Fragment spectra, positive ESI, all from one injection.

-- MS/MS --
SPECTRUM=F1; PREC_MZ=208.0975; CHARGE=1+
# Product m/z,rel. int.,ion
120.0806,1.000,C8H10N+ phenylalanine immonium
162.0908,0.156,C10H12NO+ loss of CH2O2
166.0857,0.381,C9H12NO2+ loss of C2H2O
Level 2: N-acetylphenylalanine | C11H13NO3 | [M+H]+ | CC(=O)NC(Cc1ccccc1)C(=O)O. Retention 940 s.

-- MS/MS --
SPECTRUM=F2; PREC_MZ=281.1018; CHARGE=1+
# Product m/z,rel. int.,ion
127.0390,0.024,
161.0591,0.131,C10H9O2+ loss of C4H8O4
163.0385,0.022,
175.0748,0.022,
203.0695,0.107,C12H11O3+ loss of C2H6O3
221.0800,0.024,
227.0697,0.034,
245.0797,0.072,C14H13O4+ loss of 2 H2O
263.0903,1.000,C14H15O5+ loss of H2O
Tentative composition C14H17O6+. Retention 940 s.

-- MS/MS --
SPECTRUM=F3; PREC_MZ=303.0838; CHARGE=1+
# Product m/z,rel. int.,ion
111.0053,0.053,C3H4NaO3+ loss of C11H12O3
190.0305,0.051,
197.0560,0.024,C11H10NaO2+ loss of C3H6O4
215.0669,0.154,C11H12NaO3+ loss of C3H4O3
223.0717,0.057,C13H12NaO2+ loss of CH4O4
241.0821,0.150,C13H14NaO3+ loss of CH2O3
257.0917,0.019,
267.0612,0.053,
285.0719,0.328,C14H14NaO5+ loss of H2O
303.0826,1.000,C14H16NaO6+ precursor
Ion C14H16NaO6+, likely [M+Na]+ of C14H16O6; structure open. Retention 941 s.

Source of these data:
Species: Streptomyces coelicolor
Mass spectrometer: Diones UltiMate 3000
Preparation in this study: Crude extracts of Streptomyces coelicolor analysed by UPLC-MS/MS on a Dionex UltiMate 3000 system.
Dataset: Streptomyces data August 2019
Tags: Streptomyces
